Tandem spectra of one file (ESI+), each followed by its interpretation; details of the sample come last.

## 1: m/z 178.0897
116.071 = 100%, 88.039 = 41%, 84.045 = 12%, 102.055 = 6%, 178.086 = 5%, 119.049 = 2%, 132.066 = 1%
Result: Ion formula C7H16NO2S+; adduct and structure open. (p = 0.99). Elutes at 35 s.
Peaks: 116.071 C5H10NO2+ (C2H6S lost); 102.055 C4H8NO2+ (C3H8S lost); 88.039 C3H6NO2+ (C4H10S lost); 84.045 C4H6NO+ (C3H10OS lost)
Candidates for C7H16NO2S [M]+, with the chance of each: 31% (3-amino-4-methoxy-4-oxobutyl)-dimethylsulfanium, COC(=O)C(N)CC[S+](C)C; 69% none of these

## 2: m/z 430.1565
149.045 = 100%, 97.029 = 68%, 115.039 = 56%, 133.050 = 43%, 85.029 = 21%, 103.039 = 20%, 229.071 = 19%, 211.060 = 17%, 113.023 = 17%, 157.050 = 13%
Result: Likely formula C15H24O13 ([M+NH4]+, ion C15H28NO13+). (p = 1.00). Elutes at 47 s.
Peaks: 229.071 C10H13O6+; 211.060 C10H11O5+; 157.050 C7H9O4+; 149.045 C5H9O5+; 133.050 C5H9O4+; 115.039 C5H7O3+; 113.023 C5H5O3+; 103.039 C4H7O3+; 97.029 C5H5O2+; 85.029 C4H5O2+

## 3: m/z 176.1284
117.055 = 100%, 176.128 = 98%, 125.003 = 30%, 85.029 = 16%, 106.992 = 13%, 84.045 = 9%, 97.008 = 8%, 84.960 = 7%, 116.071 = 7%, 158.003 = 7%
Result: Ion formula C8H18NO3+; adduct and structure open. (p = 0.94). Elutes at 48 s.
Peaks: 176.128 precursor; 117.055 C5H9O3+ (C3H9N lost); 116.071 C5H10NO2+ (C3H8O lost); 85.029 C4H5O2+ (C4H13NO lost); 84.045 C4H6NO+ (C4H12O2 lost)
Candidates for C8H18NO3 [M]+, with the chance of each: 30% [(2R)-2-hydroxy-4-methoxy-4-oxobutyl]-trimethylazanium, COC(=O)CC(O)C[N+](C)(C)C; 70% none of these

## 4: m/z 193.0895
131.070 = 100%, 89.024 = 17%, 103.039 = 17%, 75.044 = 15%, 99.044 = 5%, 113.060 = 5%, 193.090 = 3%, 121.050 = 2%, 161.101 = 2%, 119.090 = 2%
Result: Likely formula C8H17O3S ([M]+, ion C8H17O3S+). (p = 0.74). Elutes at 52 s.
Peaks: 193.090 precursor; 131.070 C6H11O3+ (C2H6S lost); 113.060 C6H9O2+ (C2H8OS lost); 103.039 C4H7O3+ (C4H10S lost); 99.044 C5H7O2+ (C3H10OS lost); 89.024 C3H5O3+; 75.044 C3H7O2+
Candidates for C8H17O3S [M]+, with the chance of each: 12% COC(=O)C(O)CCC[S+](C)C (in silico); 3% COC(=O)C(CC[S+](C)C)OC (in silico); 85% none of these

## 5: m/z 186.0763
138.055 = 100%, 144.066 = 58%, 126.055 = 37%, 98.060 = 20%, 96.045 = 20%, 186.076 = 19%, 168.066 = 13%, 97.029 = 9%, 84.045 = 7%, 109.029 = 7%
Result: Ion formula C8H12NO4+; adduct and structure open. Likely class: Organooxygen compounds. Possibly formed in the source. (p = 1.00). Elutes at 52 s.
Peaks: 186.076 precursor; 168.066 C8H10NO3+ (H2O lost); 144.066 C6H10NO3+ (C2H2O lost); 138.055 C7H8NO2+ (CH4O2 lost); 126.055 C6H8NO2+ (C2H4O2 lost); 109.029 C6H5O2+ (C2H7NO2 lost); 98.060 C5H8NO+ (C3H4O3 lost); 97.029 C5H5O2+ (C3H7NO2 lost); 96.045 C5H6NO+ (C3H6O3 lost); 84.045 C4H6NO+

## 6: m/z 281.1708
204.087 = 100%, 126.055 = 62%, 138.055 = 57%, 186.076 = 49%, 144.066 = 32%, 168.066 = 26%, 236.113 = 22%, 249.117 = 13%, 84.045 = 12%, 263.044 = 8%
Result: Likely formula C11H21NO6 ([M+NH4]+, ion C11H25N2O6+). Likely class: Organooxygen compounds. (p = 0.92). Elutes at 54 s.
Peaks: 236.113 C9H18NO6+ (C2H7N lost); 204.087 C8H14NO5+ (C3H11NO lost); 186.076 C8H12NO4+ (C3H13NO2 lost); 168.066 C8H10NO3+; 144.066 C6H10NO3+; 138.055 C7H8NO2+; 126.055 C6H8NO2+; 84.045 C4H6NO+
Candidates for C11H21NO6 [M+NH4]+, with the chance of each: 41% CC(=O)NC1C(OC(C)C)OC(CO)C(O)C1O; 26% CCCOC1OC(CO)C(O)C(O)C1NC(C)=O; 33% none of these

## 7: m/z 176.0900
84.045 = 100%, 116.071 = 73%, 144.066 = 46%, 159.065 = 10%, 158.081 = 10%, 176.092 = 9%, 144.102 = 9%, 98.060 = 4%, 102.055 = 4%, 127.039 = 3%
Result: Likely formula C7H13NO4 ([M+H]+, ion C7H14NO4+). (p = 0.91). Elutes at 57 s.
Peaks: 176.092 precursor; 159.065 C7H11O4+ (NH3 lost); 158.081 C7H12NO3+ (H2O lost); 144.066 C6H10NO3+ (CH4O lost); 116.071 C5H10NO2+ (C2H4O2 lost); 102.055 C4H8NO2+ (C3H6O2 lost); 98.060 C5H8NO+ (C2H6O3 lost); 84.045 C4H6NO+ (C3H8O3 lost)
Candidates for C7H13NO4 [M+H]+, with the chance of each: 37% dimethyl 2-aminopentanedioate, COC(=O)CCC(N)C(=O)OC; 63% none of these

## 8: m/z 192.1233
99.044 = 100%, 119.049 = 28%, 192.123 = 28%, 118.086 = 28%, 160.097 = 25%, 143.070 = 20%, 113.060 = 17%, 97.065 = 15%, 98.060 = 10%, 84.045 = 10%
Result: Ion formula C8H18NO4+; adduct and structure open. (p = 0.99). Elutes at 59 s.
Peaks: 192.123 precursor; 160.097 C7H14NO3+ (CH4O lost); 143.070 C7H11O3+ (CH7NO lost); 118.086 C5H12NO2+ (C3H6O2 lost); 113.060 C6H9O2+ (C2H9NO2 lost); 99.044 C5H7O2+ (C3H11NO2 lost); 98.060 C5H8NO+ (C3H10O3 lost); 97.065 C6H9O+ (C2H9NO3 lost); 84.045 C4H6NO+

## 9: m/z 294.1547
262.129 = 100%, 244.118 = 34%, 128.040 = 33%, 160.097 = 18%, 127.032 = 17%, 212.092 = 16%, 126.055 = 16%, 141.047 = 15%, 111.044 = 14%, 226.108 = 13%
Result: Likely formula C12H23NO7 ([M+H]+, ion C12H24NO7+). (p = 0.96). Elutes at 62 s.
Peaks: 262.129 C11H20NO6+ (CH4O lost); 244.118 C11H18NO5+ (CH6O2 lost); 226.108 C11H16NO4+ (CH8O3 lost); 212.092 C10H14NO4+ (C2H10O3 lost); 160.097 C7H14NO3+; 126.055 C6H8NO2+; 111.044 C6H7O2+

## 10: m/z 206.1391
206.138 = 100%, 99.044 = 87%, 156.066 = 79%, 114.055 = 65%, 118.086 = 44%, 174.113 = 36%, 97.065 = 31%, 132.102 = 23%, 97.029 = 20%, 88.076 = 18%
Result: Ion formula C9H20NO4+; adduct and structure open. (p = 0.94). Elutes at 67 s.
Peaks: 206.138 precursor; 174.113 C8H16NO3+ (CH4O lost); 132.102 C6H14NO2+ (C3H6O2 lost); 118.086 C5H12NO2+ (C4H8O2 lost); 99.044 C5H7O2+; 97.065 C6H9O+; 97.029 C5H5O2+; 88.076 C4H10NO+

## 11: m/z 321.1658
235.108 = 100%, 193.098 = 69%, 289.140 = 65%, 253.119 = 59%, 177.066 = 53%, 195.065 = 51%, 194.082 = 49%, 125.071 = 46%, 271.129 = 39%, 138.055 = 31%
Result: Likely formula C13H24N2O7 ([M+H]+, ion C13H25N2O7+). (p = 0.91). Elutes at 72 s.
Peaks: 289.140 C12H21N2O6+ (CH4O lost); 271.129 C12H19N2O5+ (CH6O2 lost); 253.119 C12H17N2O4+ (CH8O3 lost); 235.108 C12H15N2O3+ (CH10O4 lost); 195.065 C10H11O4+; 194.082 C10H12NO3+; 193.098 C10H13N2O2+; 138.055 C7H8NO2+; 125.071 C6H9N2O+

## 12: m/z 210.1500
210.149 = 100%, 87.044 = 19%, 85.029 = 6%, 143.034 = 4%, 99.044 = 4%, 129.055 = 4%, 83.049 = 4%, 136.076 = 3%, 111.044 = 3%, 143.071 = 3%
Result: Ion formula C12H20NO2+; adduct and structure open. (p = 1.00). Elutes at 80 s.
Peaks: 210.149 precursor; 136.076 C8H10NO+ (C4H10O lost); 111.044 C6H7O2+ (C6H13N lost); 99.044 C5H7O2+; 87.044 C4H7O2+; 85.029 C4H5O2+; 83.049 C5H7O+

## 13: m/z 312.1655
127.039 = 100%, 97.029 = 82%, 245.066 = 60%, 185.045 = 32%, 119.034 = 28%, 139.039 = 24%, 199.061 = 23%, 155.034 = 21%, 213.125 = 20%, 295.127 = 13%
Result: Ion formula C12H26NO8+; adduct and structure open. This ion alone may not settle the call. (p = 0.92). Elutes at 83 s.
Peaks: 199.061 C9H11O5+; 155.034 C7H7O4+; 139.039 C7H7O3+; 127.039 C6H7O3+; 119.034 C4H7O4+; 97.029 C5H5O2+

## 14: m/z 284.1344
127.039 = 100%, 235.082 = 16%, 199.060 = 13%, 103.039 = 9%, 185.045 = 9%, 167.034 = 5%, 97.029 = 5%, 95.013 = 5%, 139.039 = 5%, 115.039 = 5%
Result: Likely formula C10H18O8 ([M+NH4]+, ion C10H22NO8+). (p = 0.99). Elutes at 86 s.
Peaks: 235.082 C9H15O7+ (CH7NO lost); 199.060 C9H11O5+ (CH11NO3 lost); 185.045 C8H9O5+ (C2H13NO3 lost); 167.034 C8H7O4+; 139.039 C7H7O3+; 127.039 C6H7O3+; 115.039 C5H7O3+; 103.039 C4H7O3+; 97.029 C5H5O2+; 95.013 C5H3O2+
Candidates for C10H18O8 [M+NH4]+, with the chance of each: 16% COC(=O)C1(OC)CC(O)C(O)C(C(O)CO)O1 (in silico); 4% COC1(C(=O)O)CC(O)CC(C(O)C(O)CO)O1; 80% none of these

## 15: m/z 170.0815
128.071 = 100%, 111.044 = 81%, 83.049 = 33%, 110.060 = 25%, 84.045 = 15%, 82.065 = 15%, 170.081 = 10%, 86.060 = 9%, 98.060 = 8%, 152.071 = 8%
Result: Ion formula C8H12NO3+; adduct and structure open. Possibly formed in the source. (p = 1.00). Elutes at 91 s.
Peaks: 170.081 precursor; 152.071 C8H10NO2+ (H2O lost); 128.071 C6H10NO2+ (C2H2O lost); 111.044 C6H7O2+ (C2H5NO lost); 110.060 C6H8NO+ (C2H4O2 lost); 98.060 C5H8NO+ (C3H4O2 lost); 86.060 C4H8NO+ (C4H4O2 lost); 84.045 C4H6NO+ (C4H6O2 lost); 83.049 C5H7O+ (C3H5NO2 lost); 82.065 C5H8N+ (C3H4O3 lost)

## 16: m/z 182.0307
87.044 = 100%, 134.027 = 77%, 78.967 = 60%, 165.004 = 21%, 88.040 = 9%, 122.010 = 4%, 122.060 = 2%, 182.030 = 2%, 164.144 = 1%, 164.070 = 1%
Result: Likely formula C5H11NO2S2 ([M+H]+, ion C5H12NO2S2+). Likely class: Carboxylic acids and derivatives. (p = 0.99). Elutes at 106 s.
Peaks: 182.030 precursor; 165.004 C5H9O2S2+ (NH3 lost); 134.027 C4H8NO2S+ (CH4S lost); 122.010 C3H8NS2+ (C2H4O2 lost); 88.040 C3H6NO2+ (C2H6S2 lost); 87.044 C4H7O2+ (CH5NS2 lost); 78.967 CH3S2+

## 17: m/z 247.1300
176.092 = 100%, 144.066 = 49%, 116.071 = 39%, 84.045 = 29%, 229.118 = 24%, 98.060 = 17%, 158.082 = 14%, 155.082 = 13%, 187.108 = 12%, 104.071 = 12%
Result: Likely formula C10H18N2O5 ([M+H]+, ion C10H19N2O5+). (p = 0.98). Elutes at 110 s.
Peaks: 229.118 C10H17N2O4+ (H2O lost); 187.108 C8H15N2O3+ (C2H4O2 lost); 176.092 C7H14NO4+ (C3H5NO lost); 158.082 C7H12NO3+ (C3H7NO2 lost); 155.082 C7H11N2O2+ (C3H8O3 lost); 144.066 C6H10NO3+; 116.071 C5H10NO2+; 104.071 C4H10NO2+; 98.060 C5H8NO+; 84.045 C4H6NO+

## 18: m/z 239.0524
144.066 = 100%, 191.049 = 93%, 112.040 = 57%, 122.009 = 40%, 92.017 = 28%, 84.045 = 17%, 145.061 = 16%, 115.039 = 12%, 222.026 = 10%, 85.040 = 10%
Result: Likely formula C7H14N2O3S2 ([M+H]+, ion C7H15N2O3S2+). (p = 0.91). Elutes at 112 s.
Peaks: 222.026 C7H12NO3S2+ (NH3 lost); 191.049 C6H11N2O3S+ (CH4S lost); 145.061 C5H9N2O3+ (C2H6S2 lost); 144.066 C6H10NO3+ (CH5NS2 lost); 122.009 C3H8NS2+; 115.039 C5H7O3+; 112.040 C5H6NO2+; 92.017 C2H6NOS+; 85.040 C3H5N2O+; 84.045 C4H6NO+
Candidates for C7H14N2O3S2 [M+H]+, with the chance of each: 8% CSSCC(N)C(=O)NC(C)C(=O)O (in silico); 4% COC(=O)CNC(=O)C(N)CSSC (in silico); 88% none of these

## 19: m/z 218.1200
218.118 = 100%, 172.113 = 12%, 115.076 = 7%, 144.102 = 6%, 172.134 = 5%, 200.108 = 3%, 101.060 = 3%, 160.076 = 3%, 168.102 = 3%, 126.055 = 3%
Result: Ion formula C13H16NO2+; adduct and structure open. (p = 0.92). Elutes at 118 s.
Peaks: 218.118 precursor; 200.108 C13H14NO+ (H2O lost); 172.113 C12H14N+ (CH2O2 lost); 168.102 C9H14NO2+ (C4H2 lost); 160.076 C10H10NO+ (C3H6O lost); 126.055 C6H8NO2+ (C7H8 lost); 115.076 C6H11O2+; 101.060 C5H9O2+

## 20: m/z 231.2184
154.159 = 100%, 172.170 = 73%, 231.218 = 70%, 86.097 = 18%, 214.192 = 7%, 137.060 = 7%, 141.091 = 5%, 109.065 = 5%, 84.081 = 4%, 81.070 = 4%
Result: Ion formula probably C11H27N4O+. (p = 0.56). Elutes at 120 s.
Peaks: 231.218 precursor; 214.192 C11H24N3O+ (NH3 lost); 172.170 C10H22NO+ (CH5N3 lost); 154.159 C10H20N+ (CH7N3O lost); 109.065 C7H9O+; 86.097 C5H12N+; 84.081 C5H10N+

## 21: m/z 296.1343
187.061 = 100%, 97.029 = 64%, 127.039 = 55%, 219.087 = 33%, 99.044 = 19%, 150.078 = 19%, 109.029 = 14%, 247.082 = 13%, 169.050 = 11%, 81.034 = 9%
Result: Likely formula C11H18O8 ([M+NH4]+, ion C11H22NO8+). (p = 0.98). Elutes at 131 s.
Peaks: 247.082 C10H15O7+ (CH7NO lost); 219.087 C9H15O6+ (C2H7NO2 lost); 187.061 C8H11O5+; 169.050 C8H9O4+; 127.039 C6H7O3+; 109.029 C6H5O2+; 99.044 C5H7O2+; 97.029 C5H5O2+; 81.034 C5H5O+

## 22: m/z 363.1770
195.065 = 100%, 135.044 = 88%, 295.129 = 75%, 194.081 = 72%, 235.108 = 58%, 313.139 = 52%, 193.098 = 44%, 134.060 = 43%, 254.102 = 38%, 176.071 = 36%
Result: Likely formula C15H26N2O8 ([M+H]+, ion C15H27N2O8+). Likely class: Organooxygen compounds. (p = 0.97). Elutes at 131 s.
Peaks: 313.139 C14H21N2O6+ (CH6O2 lost); 295.129 C14H19N2O5+ (CH8O3 lost); 254.102 C12H16NO5+; 235.108 C12H15N2O3+; 195.065 C10H11O4+; 194.081 C10H12NO3+; 193.098 C10H13N2O2+; 176.071 C10H10NO2+; 135.044 C8H7O2+; 134.060 C8H8NO+
Candidates for C15H26N2O8 [M+H]+, with the chance of each: 14% COC(=O)C1(OC)CC(O)C(NC(C)=O)C(C(NC(C)=O)C(C)O)O1 (in silico); 86% none of these

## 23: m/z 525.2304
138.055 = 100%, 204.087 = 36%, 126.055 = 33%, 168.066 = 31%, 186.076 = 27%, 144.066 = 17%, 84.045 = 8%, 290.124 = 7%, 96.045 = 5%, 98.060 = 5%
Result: Likely formula C21H36N2O13 ([M+H]+, ion C21H37N2O13+). (p = 0.94). Elutes at 133 s.
Peaks: 290.124 C12H20NO7+; 204.087 C8H14NO5+; 186.076 C8H12NO4+; 168.066 C8H10NO3+; 144.066 C6H10NO3+; 138.055 C7H8NO2+; 126.055 C6H8NO2+; 98.060 C5H8NO+; 96.045 C5H6NO+; 84.045 C4H6NO+

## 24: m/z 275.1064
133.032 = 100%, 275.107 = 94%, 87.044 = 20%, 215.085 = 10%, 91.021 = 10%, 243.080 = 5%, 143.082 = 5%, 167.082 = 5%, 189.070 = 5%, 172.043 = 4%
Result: Ion formula C11H19N2O4S+; adduct and structure open. Likely class: Carboxylic acids and derivatives. (p = 0.98). Elutes at 143 s.
Peaks: 275.107 precursor; 243.080 C10H15N2O3S+ (CH4O lost); 215.085 C9H15N2O2S+ (C2H4O2 lost); 189.070 C7H13N2O2S+ (C4H6O2 lost); 167.082 C8H11N2O2+; 143.082 C6H11N2O2+; 133.032 C5H9O2S+; 91.021 C3H7OS+; 87.044 C4H7O2+

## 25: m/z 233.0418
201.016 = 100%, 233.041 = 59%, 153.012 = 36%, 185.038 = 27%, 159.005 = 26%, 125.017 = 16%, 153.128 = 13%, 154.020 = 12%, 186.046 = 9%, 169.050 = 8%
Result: Likely formula C8H12N2O2S2 ([M+H]+, ion C8H13N2O2S2+). (p = 0.94). Elutes at 150 s.
Peaks: 233.041 precursor; 201.016 C7H9N2OS2+ (CH4O lost); 185.038 C7H9N2O2S+ (CH4S lost); 159.005 C5H7N2S2+ (C3H6O2 lost); 154.020 C6H6N2OS+•; 153.012 C6H5N2OS+ (C2H8OS lost); 125.017 C5H5N2S+

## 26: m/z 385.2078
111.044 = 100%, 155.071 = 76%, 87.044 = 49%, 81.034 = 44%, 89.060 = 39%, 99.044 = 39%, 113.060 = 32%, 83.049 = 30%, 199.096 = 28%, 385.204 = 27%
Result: Likely formula C16H32O10 ([M+H]+, ion C16H33O10+). (p = 0.92). Elutes at 153 s.
Peaks: 385.204 precursor; 199.096 C10H15O4+; 155.071 C8H11O3+; 113.060 C6H9O2+; 111.044 C6H7O2+; 99.044 C5H7O2+; 89.060 C4H9O2+; 87.044 C4H7O2+; 83.049 C5H7O+; 81.034 C5H5O+

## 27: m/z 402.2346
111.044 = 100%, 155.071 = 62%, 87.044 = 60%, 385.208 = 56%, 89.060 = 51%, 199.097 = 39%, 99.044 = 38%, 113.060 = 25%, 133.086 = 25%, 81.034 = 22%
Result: Likely formula C16H32O10 ([M+NH4]+, ion C16H36NO10+). (p = 0.98). Elutes at 158 s.
Peaks: 385.208 C16H33O10+ (NH3 lost); 199.097 C10H15O4+; 155.071 C8H11O3+; 133.086 C6H13O3+; 113.060 C6H9O2+; 111.044 C6H7O2+; 99.044 C5H7O2+; 89.060 C4H9O2+; 87.044 C4H7O2+; 81.034 C5H5O+

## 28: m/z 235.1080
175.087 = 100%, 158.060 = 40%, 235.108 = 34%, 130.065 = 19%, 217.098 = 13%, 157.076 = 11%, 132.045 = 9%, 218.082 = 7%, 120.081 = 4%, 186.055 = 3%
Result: Likely formula C12H14N2O3 ([M+H]+, ion C12H15N2O3+). (p = 0.93). Elutes at 161 s.
Peaks: 235.108 precursor; 218.082 C12H12NO3+ (NH3 lost); 217.098 C12H13N2O2+ (H2O lost); 175.087 C10H11N2O+ (C2H4O2 lost); 158.060 C10H8NO+ (C2H7NO2 lost); 157.076 C10H9N2+ (C2H6O3 lost); 132.045 C8H6NO+; 130.065 C9H8N+
Candidates for C12H14N2O3 [M+H]+, with the chance of each: 15% COC(=O)C(N)CC1C(=O)Nc2ccccc21 (in silico); 5% COC(=O)CC1c2ccccc2NC(=O)C1N; 5% COC(=O)C1CC2c3ccccc3NOC2N1; 5% COC(=O)C1CC2(O)c3ccccc3NC2N1; 70% none of these

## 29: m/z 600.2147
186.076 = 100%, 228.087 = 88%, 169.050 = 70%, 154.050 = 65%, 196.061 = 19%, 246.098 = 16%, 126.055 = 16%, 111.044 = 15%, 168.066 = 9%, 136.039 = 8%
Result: Ion formula C23H38NO17+; adduct and structure open. Likely class: Organooxygen compounds. (p = 0.98). Elutes at 163 s.
Peaks: 246.098 C10H16NO6+; 228.087 C10H14NO5+; 196.061 C9H10NO4+; 186.076 C8H12NO4+; 169.050 C8H9O4+; 168.066 C8H10NO3+; 154.050 C7H8NO3+; 136.039 C7H6NO2+; 126.055 C6H8NO2+; 111.044 C6H7O2+

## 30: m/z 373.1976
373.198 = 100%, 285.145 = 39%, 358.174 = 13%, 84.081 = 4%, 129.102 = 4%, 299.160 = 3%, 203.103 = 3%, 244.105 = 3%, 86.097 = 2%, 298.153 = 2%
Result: Likely formula C17H28N2O7 ([M+H]+, ion C17H29N2O7+). (p = 0.94). Elutes at 170 s.
Peaks: 373.198 precursor; 358.174 C16H26N2O7+•; 299.160 C14H23N2O5+ (C3H6O2 lost); 285.145 C13H21N2O5+ (C4H8O2 lost); 203.103 C8H15N2O4+; 129.102 C6H13N2O+; 86.097 C5H12N+; 84.081 C5H10N+

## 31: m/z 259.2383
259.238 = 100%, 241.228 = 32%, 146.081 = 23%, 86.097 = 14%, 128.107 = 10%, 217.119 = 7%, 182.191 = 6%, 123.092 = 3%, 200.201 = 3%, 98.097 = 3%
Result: Likely formula C14H30N2O2 ([M+H]+, ion C14H31N2O2+). (p = 0.96). Elutes at 171 s.
Peaks: 259.238 precursor; 241.228 C14H29N2O+ (H2O lost); 200.201 C12H26NO+ (C2H5NO lost); 182.191 C12H24N+ (C2H7NO2 lost); 128.107 C7H14NO+; 123.092 C7H11N2+; 98.097 C6H12N+; 86.097 C5H12N+

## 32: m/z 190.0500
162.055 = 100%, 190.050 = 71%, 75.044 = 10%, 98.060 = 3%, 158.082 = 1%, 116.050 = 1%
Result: Likely formula C10H7NO3 ([M+H]+, ion C10H8NO3+). (p = 0.93). Elutes at 173 s.
Peaks: 190.050 precursor; 162.055 C9H8NO2+ (CO lost)
Candidates for C10H7NO3 [M+H]+, with the chance of each: 26% Kynurenic acid, O=C(O)c1cc(=O)c2ccccc2[nH]1; 3% (4-oxo-1H-quinolin-2-yl) formate, O=COc1cc(=O)c2ccccc2[nH]1; 71% none of these

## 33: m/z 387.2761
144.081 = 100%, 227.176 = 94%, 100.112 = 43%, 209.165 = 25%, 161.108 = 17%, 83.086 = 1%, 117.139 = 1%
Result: Likely formula C22H34N4O2 ([M+H]+, ion C22H35N4O2+). (p = 0.99). Elutes at 174 s.
Peaks: 227.176 C12H23N2O2+; 209.165 C12H21N2O+; 161.108 C10H13N2+; 144.081 C10H10N+; 100.112 C6H14N+

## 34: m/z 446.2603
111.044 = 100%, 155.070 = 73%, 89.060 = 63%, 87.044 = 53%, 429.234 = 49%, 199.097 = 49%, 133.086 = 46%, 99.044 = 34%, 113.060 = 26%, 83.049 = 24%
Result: Likely formula C18H36O11 ([M+NH4]+, ion C18H40NO11+). Likely class: Organooxygen compounds. (p = 0.99). Elutes at 177 s.
Peaks: 429.234 C18H37O11+ (NH3 lost); 199.097 C10H15O4+; 155.070 C8H11O3+; 133.086 C6H13O3+; 113.060 C6H9O2+; 111.044 C6H7O2+; 99.044 C5H7O2+; 89.060 C4H9O2+; 87.044 C4H7O2+; 83.049 C5H7O+

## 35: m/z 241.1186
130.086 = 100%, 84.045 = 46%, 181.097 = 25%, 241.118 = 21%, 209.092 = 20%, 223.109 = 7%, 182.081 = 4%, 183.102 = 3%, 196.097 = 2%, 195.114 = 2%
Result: Likely formula C11H16N2O4 ([M+H]+, ion C11H17N2O4+). (p = 0.74). Elutes at 177 s.
Peaks: 241.118 precursor; 223.109 C11H15N2O3+ (H2O lost); 209.092 C10H13N2O3+ (CH4O lost); 182.081 C9H12NO3+ (C2H5NO lost); 181.097 C9H13N2O2+ (C2H4O2 lost); 130.086 C6H12NO2+; 84.045 C4H6NO+

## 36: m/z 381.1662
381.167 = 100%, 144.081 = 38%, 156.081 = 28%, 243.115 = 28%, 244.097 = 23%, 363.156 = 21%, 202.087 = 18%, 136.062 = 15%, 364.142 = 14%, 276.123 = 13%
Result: Likely formula C18H24N2O7 ([M+H]+, ion C18H25N2O7+). (p = 0.95). Elutes at 184 s.
Peaks: 381.167 precursor; 363.156 C18H23N2O6+ (H2O lost); 276.123 C15H18NO4+; 244.097 C14H14NO3+; 202.087 C12H12NO2+; 156.081 C11H10N+; 144.081 C10H10N+

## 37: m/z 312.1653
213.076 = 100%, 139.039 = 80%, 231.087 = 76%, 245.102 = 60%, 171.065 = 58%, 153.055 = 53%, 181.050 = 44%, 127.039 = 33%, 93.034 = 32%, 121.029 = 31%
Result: Likely formula C12H22O8 ([M+NH4]+, ion C12H26NO8+). (p = 0.92). Elutes at 186 s.
Peaks: 245.102 C11H17O6+ (CH9NO2 lost); 231.087 C10H15O6+ (C2H11NO2 lost); 213.076 C10H13O5+ (C2H13NO3 lost); 181.050 C9H9O4+; 171.065 C8H11O4+; 153.055 C8H9O3+; 139.039 C7H7O3+; 127.039 C6H7O3+; 121.029 C7H5O2+; 93.034 C6H5O+

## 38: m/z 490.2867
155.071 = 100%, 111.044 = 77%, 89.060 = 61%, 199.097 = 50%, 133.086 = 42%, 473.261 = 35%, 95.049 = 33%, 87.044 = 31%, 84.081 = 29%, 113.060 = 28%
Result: Ion formula C20H44NO12+; adduct and structure open. (p = 0.97). Elutes at 191 s.
Peaks: 473.261 C20H41O12+ (NH3 lost); 199.097 C10H15O4+; 155.071 C8H11O3+; 133.086 C6H13O3+; 113.060 C6H9O2+; 111.044 C6H7O2+; 95.049 C6H7O+; 89.060 C4H9O2+; 87.044 C4H7O2+

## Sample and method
Source given for the study: environmental samples
Mass spectrometer: Q Exactive
Sample: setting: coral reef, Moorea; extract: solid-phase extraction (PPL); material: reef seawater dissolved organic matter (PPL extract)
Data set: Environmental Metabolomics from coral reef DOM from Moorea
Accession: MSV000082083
